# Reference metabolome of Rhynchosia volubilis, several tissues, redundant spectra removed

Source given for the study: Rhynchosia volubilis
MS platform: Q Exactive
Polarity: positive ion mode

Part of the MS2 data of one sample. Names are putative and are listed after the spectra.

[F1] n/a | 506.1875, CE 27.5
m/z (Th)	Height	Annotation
56.9657	10
61.0292	11
69.0342	23
85.0291	96	C4H5O2+
91.0548	56	C7H7+
97.0290	28
98.9761	14
119.0496	184	C8H7O+
123.0445	14
127.0391	20
145.0497	46	C6H9O4+
147.0442	999	C9H7O2+
148.0479	11
165.0549	450	C9H9O3+
309.0989	11
344.1352	11
385.1128	13
446.1808	11
[F2] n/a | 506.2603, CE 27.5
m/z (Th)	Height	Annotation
55.0550	85	C4H7+
67.0551	482	C5H7+
69.0706	72	C5H9+
79.0549	187	C6H7+
81.0705	486	C6H9+
85.0291	127	C4H5O2+
91.0545	146	C7H7+
93.0705	446	C7H9+
95.0861	622	C7H11+
105.0704	282	C8H9+
107.0860	314	C8H11+
109.1016	353	C8H13+
119.0860	81	C9H11+
121.1014	233	C9H13+
131.0859	218	C10H11+
133.1014	125	C10H13+
135.0808	140	C9H11O+
145.1012	171	C11H13+
149.0961	111	C10H13O+
161.0956	117	C11H13O+
161.1325	81	C12H17+
163.1486	240	C12H19+
187.1483	482	C14H19+
193.1223	64	C12H17O2+
205.1587	455	C14H21O+
223.1694	999	C14H23O2+
241.1799	553	C14H25O3+
474.1605	137
[F3] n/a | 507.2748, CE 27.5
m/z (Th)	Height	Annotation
55.0186	26
68.9979	33
69.0707	138	C5H9+
135.0441	28
141.0186	26
153.0183	79	C7H5O4+
159.0446	40	C10H7O2+
165.0185	999	C8H5O4+
183.0291	239	C8H7O5+
189.0181	44
191.0341	175	C10H7O4+
201.1272	40	C14H17O+
205.0498	74	C11H9O4+
207.0654	649	C11H11O4+
209.0446	137	C10H9O5+
215.1071	36
227.1071	45	C15H15O2+
231.0654	254	C13H11O4+
233.0812	81	C13H13O4+
249.0761	174	C13H13O5+
251.0918	321	C13H15O5+
365.1390	29
407.1867	30
433.2015	154	C27H29O5+ loss of C4H10O
447.2179	53	C28H31O5+ loss of C3H8O
451.2118	108	C27H31O6+ loss of C4H8
463.2482	101	C29H35O5+ loss of C2H4O
507.2742	242	precursor
[F4] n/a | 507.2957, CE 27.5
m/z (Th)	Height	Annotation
55.0552	74	C4H7+
57.0345	25
67.0551	78	C5H7+
69.0707	96	C5H9+
79.0550	49	C6H7+
81.0706	120	C6H9+
83.0863	50	C6H11+
89.0391	57	C7H5+
91.0549	26
93.0705	32
95.0861	101	C7H11+
97.1018	31
105.0703	21
107.0863	21
109.1016	37
117.0338	70	C8H5O+
119.0861	19
121.1016	38
133.1017	23
135.0443	140	C8H7O2+
135.1169	29
145.0287	105	C9H5O2+
163.0392	999	C9H7O3+
181.0496	98	C9H9O4+
217.1958	29
235.2052	29
309.2429	29
327.2530	170	C19H35O4+
[F5] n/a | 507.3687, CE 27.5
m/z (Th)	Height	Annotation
55.0551	232	C4H7+
67.0551	999	C5H7+
69.0708	171	C5H9+
79.0550	317	C6H7+
81.0706	699	C6H9+
91.0548	222	C7H7+
93.0705	363	C7H9+
95.0862	467	C7H11+
97.1017	175	C7H13+
107.0860	297	C8H11+
109.0288	261	C6H5O2+
109.1016	591	C8H13+
119.0860	195	C9H11+
121.1015	177	C9H13+
165.0184	437	C8H5O4+
177.0185	409	C9H5O4+
183.0294	242	C8H7O5+
195.0289	338	C9H7O5+
207.0658	181	C11H11O4+
219.0653	482	C12H11O4+
229.1434	329	C12H21O4+
237.0757	218	C12H13O5+
261.2216	222	C18H29O+
335.2581	236	C21H35O3+
407.1852	400
451.2124	446
489.3576	357	C30H49O5+ loss of H2O
507.3690	230	precursor
[F6] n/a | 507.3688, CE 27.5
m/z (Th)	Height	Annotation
55.0551	294	C4H7+
67.0551	999	C5H7+
69.0707	191	C5H9+
79.0550	303	C6H7+
81.0706	639	C6H9+
83.0863	150	C6H11+
91.0549	193	C7H7+
93.0705	398	C7H9+
95.0861	450	C7H11+
97.1018	140	C7H13+
105.0704	142	C8H9+
107.0860	276	C8H11+
109.1017	554	C8H13+
119.0860	156	C9H11+
121.1015	180	C9H13+
165.0186	450	C8H5O4+
177.0182	157	C9H5O4+
183.0289	197	C8H7O5+
191.0341	131	C10H7O4+
207.0653	249	C11H11O4+
209.0445	185	C10H9O5+
219.0655	147	C12H11O4+
229.1437	288	C12H21O4+
251.0919	274	C13H15O5+
261.2215	328	C18H29O+
335.2580	212	C21H35O3+
489.3584	333	C30H49O5+ loss of H2O
507.3713	206	precursor
[F7] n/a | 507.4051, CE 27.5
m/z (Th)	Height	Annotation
55.0552	165	C4H7+
57.0708	444	C4H9+
67.0551	739	C5H7+
69.0707	294	C5H9+
71.0863	371	C5H11+
79.0550	355	C6H7+
81.0706	879	C6H9+
83.0862	173	C6H11+
85.1019	172	C6H13+
91.0548	190	C7H7+
93.0706	385	C7H9+
95.0862	439	C7H11+
97.1016	98	C7H13+
105.0703	100	C8H9+
107.0861	317	C8H11+
109.1017	210	C8H13+
117.0702	84	C9H9+
119.0861	79	C9H11+
121.1015	112	C9H13+
123.1171	102	C9H15+
131.0857	105	C10H11+
133.1013	108	C10H13+
135.1170	105	C10H15+
149.1327	315	C11H17+
159.1170	90	C12H15+
195.1383	123	C12H19O2+
239.2375	103	C16H31O+
507.4079	999	precursor
[F8] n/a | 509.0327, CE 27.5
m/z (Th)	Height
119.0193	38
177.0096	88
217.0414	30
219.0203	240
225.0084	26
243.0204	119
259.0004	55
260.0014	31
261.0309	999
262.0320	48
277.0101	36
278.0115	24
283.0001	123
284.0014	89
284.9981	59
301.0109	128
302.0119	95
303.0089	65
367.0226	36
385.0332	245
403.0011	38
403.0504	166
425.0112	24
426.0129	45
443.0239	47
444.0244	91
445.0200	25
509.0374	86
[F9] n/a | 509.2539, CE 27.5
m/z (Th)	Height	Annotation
69.0708	211	C5H9+
71.0500	150	C4H7O+
81.0707	393	C6H9+
91.0550	112	C7H7+
93.0706	168	C7H9+
95.0859	135	C7H11+
113.0601	410	C6H9O2+
121.0651	185	C8H9O+
131.0495	136	C9H7O+
149.0601	195	C9H9O2+
151.0756	176	C9H11O2+
157.0651	126	C11H9O+
159.0443	215	C10H7O2+
177.0548	134	C10H9O3+
177.0912	410	C11H13O2+
189.1275	602	C13H17O+
191.0706	200	C11H11O3+
207.1382	529	C13H19O2+
215.1067	287	C14H15O2+
217.1230	126	C14H17O2+
233.0805	210	C13H13O4+
235.0607	240	C12H11O5+
285.1126	285	C17H17O4+
303.1231	680	C17H19O5+
321.1335	999	C17H21O6+
339.1446	753	C17H23O7+
473.2328	198	C30H33O5+ loss of 2 H2O
509.2517	274	precursor
[F10] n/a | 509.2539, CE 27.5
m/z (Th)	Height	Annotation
55.0186	101	C3H3O+
67.0551	141	C5H7+
69.0705	97	C5H9+
71.0499	77	C4H7O+
81.0704	128	C6H9+
91.0548	105	C7H7+
95.0860	106	C7H11+
97.0651	84	C6H9O+
105.0704	116	C8H9+
113.0603	82	C6H9O2+
133.0652	262	C9H9O+
151.0754	366	C9H11O2+
169.0134	154	C7H5O5+
177.0184	80	C9H5O4+
195.0286	131	C9H7O5+
215.1067	106	C14H15O2+
229.0496	188	C13H9O4+
231.0655	109	C13H11O4+
233.0812	174	C13H13O4+
235.0604	94	C12H11O5+
247.0604	434	C13H11O5+
251.0917	82	C13H15O5+
253.0711	76	C12H13O6+
265.0707	385	C13H13O6+
283.0818	184	C13H15O7+
285.1115	188
303.1230	451	C17H19O5+
321.1335	999	C17H21O6+
[F11] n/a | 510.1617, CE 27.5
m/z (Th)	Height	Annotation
55.0550	24
57.0343	22
61.0293	17
65.0395	26
67.0551	26
69.0343	44	C4H5O+
71.0500	15
79.0549	17
81.0342	47	C5H5O+
81.0707	28
83.0863	18
85.0291	117	C4H5O2+
87.0084	51	C3H3O3+
91.0549	999	C7H7+
93.0705	15
97.0290	87	C5H5O2+
99.0445	29
100.1127	58
105.0189	41	C3H5O4+
109.0291	59	C6H5O2+
109.1019	15
127.0394	125	C6H7O3+
145.0497	61	C6H9O4+
159.0292	38
167.0345	28
182.1543	22
227.0708	17
245.0818	17
[F12] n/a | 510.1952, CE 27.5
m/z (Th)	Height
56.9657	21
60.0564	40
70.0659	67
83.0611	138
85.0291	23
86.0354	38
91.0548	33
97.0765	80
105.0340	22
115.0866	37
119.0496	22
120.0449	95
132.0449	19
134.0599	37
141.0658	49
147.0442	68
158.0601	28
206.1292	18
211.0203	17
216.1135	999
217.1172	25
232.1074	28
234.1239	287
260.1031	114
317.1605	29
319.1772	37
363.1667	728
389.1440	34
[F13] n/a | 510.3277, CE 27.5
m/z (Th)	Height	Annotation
60.0453	999	C2H6NO+
67.0551	131	C5H7+
69.0345	87	C4H5O+
72.0451	81	C3H6NO+
79.0550	82	C6H7+
81.0342	49	C5H5O+
81.0706	118	C6H9+
85.0291	189	C4H5O2+
91.0549	93	C7H7+
93.0703	90	C7H9+
95.0863	77	C7H11+
97.0291	71	C5H5O2+
105.0704	62	C8H9+
107.0860	40	C8H11+
109.0287	37
119.0857	45	C9H11+
121.1014	46	C9H13+
131.0857	37
133.1016	45	C10H13+
224.1133	61	C8H18NO6+
276.2325	39
294.2427	57
295.0607	58
312.2534	163	C18H34NO3+
330.2642	809	C18H36NO4+
409.0911	41
474.3050	38
492.3174	619	C24H46NO9+ loss of H2O
[F14] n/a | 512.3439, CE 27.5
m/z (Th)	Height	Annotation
55.0551	48	C4H7+
60.0453	999	C2H6NO+
67.0551	128	C5H7+
69.0344	78	C4H5O+
69.0708	68	C5H9+
72.0452	46	C3H6NO+
74.0606	57	C3H8NO+
79.0551	71	C6H7+
81.0344	43	C5H5O+
81.0706	180	C6H9+
85.0292	294	C4H5O2+
91.0550	59	C7H7+
93.0706	86	C7H9+
95.0862	139	C7H11+
97.0290	74	C5H5O2+
105.0704	42	C8H9+
109.1017	58	C8H13+
121.1016	84	C9H13+
278.2479	77	C18H32NO+
296.0650	95
296.2595	108
314.2692	185	C18H36NO3+
326.0754	69
332.2799	444	C18H38NO4+
350.2905	905	C18H40NO5+
410.0951	138
494.3330	77	C24H48NO9+ loss of H2O
512.3438	623	precursor
[F15] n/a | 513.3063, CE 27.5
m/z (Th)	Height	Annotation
55.0552	158	C4H7+
67.0552	470	C5H7+
69.0707	195	C5H9+
79.0551	374	C6H7+
81.0706	999	C6H9+
83.0863	133	C6H11+
85.0654	107	C5H9O+
91.0550	371	C7H7+
93.0706	348	C7H9+
95.0861	241	C7H11+
97.0655	128	C6H9O+
105.0705	434	C8H9+
107.0861	263	C8H11+
109.1019	113	C8H13+
119.0859	389	C9H11+
121.1017	205	C9H13+
123.1172	217	C9H15+
131.0860	112	C10H11+
133.1015	146	C10H13+
135.1170	157	C10H15+
145.1016	121	C11H13+
147.1171	548	C11H15+
165.1279	234	C11H17O+
259.2079	197
267.1594	522	C15H23O4+
285.1698	539	C15H25O5+
351.2530	481	C21H35O4+
495.2977	197
[F16] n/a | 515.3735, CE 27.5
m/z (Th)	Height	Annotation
53.0394	61	C4H5+
55.0552	195	C4H7+
67.0551	521	C5H7+
69.0706	175	C5H9+
79.0550	474	C6H7+
81.0707	405	C6H9+
83.0862	68	C6H11+
91.0549	319	C7H7+
93.0705	511	C7H9+
95.0498	61	C6H7O+
95.0861	289	C7H11+
97.0654	85	C6H9O+
105.0704	175	C8H9+
107.0861	304	C8H11+
109.1017	91	C8H13+
117.0701	124	C9H9+
119.0859	182	C9H11+
121.1017	161	C9H13+
131.0857	160	C10H11+
133.1015	121	C10H13+
135.1170	361	C10H15+
143.0858	51	C11H11+
145.1013	168	C11H13+
157.1014	61	C12H13+
159.1173	89	C12H15+
173.1330	85	C13H17+
423.3267	73	C29H43O2+ loss of C3H8O3
515.3738	999	precursor
[F17] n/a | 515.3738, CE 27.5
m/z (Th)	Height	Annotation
55.0552	171	C4H7+
57.0345	72	C3H5O+
67.0551	559	C5H7+
69.0708	165	C5H9+
79.0550	530	C6H7+
81.0706	409	C6H9+
83.0499	94	C5H7O+
83.0862	74	C6H11+
91.0549	301	C7H7+
93.0705	587	C7H9+
95.0496	65	C6H7O+
95.0862	322	C7H11+
97.0654	80	C6H9O+
97.1018	88	C7H13+
105.0704	186	C8H9+
107.0860	331	C8H11+
109.1016	141	C8H13+
117.0702	118	C9H9+
119.0859	158	C9H11+
121.1015	165	C9H13+
131.0858	144	C10H11+
133.1013	152	C10H13+
135.1170	391	C10H15+
145.1013	169	C11H13+
147.1169	67	C11H15+
159.1170	93	C12H15+
423.3252	91
515.3738	999	precursor
[F18] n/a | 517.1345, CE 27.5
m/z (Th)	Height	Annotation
56.9656	11
69.0345	12
91.0549	10
107.0498	16	C7H7O+
118.0418	27
137.0599	30
197.0600	16	C13H9O2+
201.0547	16
213.0916	51	C14H13O2+
226.0627	33
237.0551	48	C15H9O3+
253.0499	41	C15H9O4+
254.0578	54
262.0629	10
269.0811	999	C16H13O4+
270.0848	14
277.0855	12
295.1591	10
305.0821	18
325.1055	14
337.1072	31
337.1670	11
355.1174	10
457.2126	12
[F19] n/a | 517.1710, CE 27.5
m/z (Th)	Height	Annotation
69.0343	279
85.0294	61
127.0394	105
137.0599	942	C8H9O2+
147.0445	74	C9H7O2+
161.0601	115	C10H9O2+
162.0675	102	C10H10O2+•
201.0547	447	C12H9O3+
205.0651	80	C15H9O+
213.0551	76	C13H9O3+
233.0600	74	C16H9O2+
234.0674	207	C16H10O2+•
235.0753	80	C16H11O2+
245.0597	77	C17H9O2+
249.0915	120	C17H13O2+
251.0710	60	C16H11O3+
262.0628	225	C17H10O3+•
265.0860	110	C17H13O3+
273.0536	65
277.0863	298	C18H13O3+
290.0576	247	C18H10O4+•
293.0804	128	C18H13O4+
305.0808	450	C19H13O4+
307.0968	130	C19H15O4+
325.1072	429	C19H17O5+
337.1072	999	C20H17O5+
355.1179	217	C20H19O6+
517.1675	72	precursor
[F20] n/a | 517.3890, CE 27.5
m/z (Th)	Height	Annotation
55.0551	158	C4H7+
67.0551	379	C5H7+
69.0707	185	C5H9+
79.0549	264	C6H7+
81.0706	400	C6H9+
83.0862	122	C6H11+
91.0548	263	C7H7+
93.0704	338	C7H9+
95.0861	332	C7H11+
105.0703	276	C8H9+
107.0860	222	C8H11+
109.1015	137	C8H13+
117.0702	84	C9H9+
119.0858	252	C9H11+
121.1016	171	C9H13+
131.0857	179	C10H11+
133.1014	197	C10H13+
135.1169	99	C10H15+
145.1012	181	C11H13+
147.1169	142	C11H15+
149.1324	87	C11H17+
157.1014	76	C12H13+
159.1171	134	C12H15+
161.1327	81	C12H17+
173.1329	122	C13H17+
425.3419	159	C29H45O2+ loss of C3H8O3
499.3790	213	C32H51O4+ loss of H2O
517.3889	999	precursor
[F21] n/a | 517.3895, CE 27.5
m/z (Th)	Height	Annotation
55.0552	141	C4H7+
57.0344	64	C3H5O+
67.0551	303	C5H7+
69.0708	144	C5H9+
79.0550	257	C6H7+
81.0706	380	C6H9+
83.0863	97	C6H11+
91.0549	213	C7H7+
93.0705	308	C7H9+
95.0862	295	C7H11+
105.0705	266	C8H9+
107.0860	218	C8H11+
109.1016	136	C8H13+
117.0703	85	C9H9+
119.0859	257	C9H11+
121.1016	155	C9H13+
131.0858	187	C10H11+
133.1014	234	C10H13+
135.1171	100	C10H15+
143.0856	65	C11H11+
145.1014	160	C11H13+
147.1169	127	C11H15+
159.1172	119	C12H15+
173.1326	96	C13H17+
425.3421	136	C29H45O2+ loss of C3H8O3
443.3537	76	C29H47O3+ loss of C3H6O2
499.3795	169	C32H51O4+ loss of H2O
517.3891	999	precursor
[F22] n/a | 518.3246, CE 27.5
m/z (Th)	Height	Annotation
60.0817	68	C3H10N+
71.0738	37
86.0971	325	C5H12N+
98.9847	37
104.1075	33
125.0001	229	C2H6O4P+
184.0735	999	C5H15NO4P+
518.3226	11	precursor

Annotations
F1 (506.1875): Ion C21H32NO13+, likely [M+NH4]+ of C21H28O13; structure open. Class: Cinnamic acids and derivatives.
Candidates for C21H28O13 [M+NH4]+, with the chance of each: O=C(C=Cc1ccc(OC2OC(CO)C(O)C(O)C2O)cc1)OC1OC(CO)C(O)C(O)C1O (in silico) 0.20; other 0.80
F2 (506.2603): Ion C23H40NO11+, likely [M+NH4]+ of C23H36O11; structure open.
F3 (507.2748): Ion formula probably C31H39O6+.
F4 (507.2957): Ion formula C28H43O8+; adduct and structure open.
F5 (507.3687): Ion formula C30H51O6+; adduct and structure open.
F6 (507.3688): Ion formula C30H51O6+; adduct and structure open.
F7 (507.4051): Ion formula probably C31H55O5+.
F8 (509.0327): Not annotated.
F9 (509.2539): Ion formula C30H37O7+; adduct and structure open.
F10 (509.2539): Ion formula probably C30H37O7+.
F11 (510.1617): Ion C23H28NO12+, likely [M+NH4]+ of C23H24O12; structure open.
F12 (510.1952): No annotation.
F13 (510.3277): Ion C24H48NO10+, likely [M+H]+ of C24H47NO10; structure open. Class: Fatty Acyls.
F14 (512.3439): Ion C24H50NO10+, likely [M+H]+ of C24H49NO10; structure open. Class: Fatty Acyls.
F15 (513.3063): Ion formula C27H45O9+; adduct and structure open.
F16 (515.3735): Ion formula C32H51O5+; adduct and structure open.
F17 (515.3738): Ion formula C32H51O5+; adduct and structure open.
F18 (517.1345): [M+H]+, C25H24O12, C1(O)C(Oc2ccc3c(=O)c(-c4ccc(OC)cc4)coc3c2)OC(COC(=O)CC(=O)O)C(O)C1O, 6'-Malonyl Ononin [level 2] Stereochemistry is not determined. Belongs to Phenylpropanoids and polyketides / Isoflavonoids.
F19 (517.1710): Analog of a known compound (COc1cc(C2Oc3c(OC)cc(C=CC(=O)OC4CC(O)(C(=O)O)CC(O)C4O)cc3C2CO)ccc1O); mass difference -30.0106, -CH2O. Ion C26H29O11+, neutral C26H28O11. The scaffold is a hypothesis.
F20 (517.3890): Ion formula C32H53O5+; adduct and structure open.
F21 (517.3895): Ion formula C32H53O5+; adduct and structure open.
F22 (518.3246): lysophosphatidylcholine; LPC 18:3; C26H48NO7P; [M+H]+.
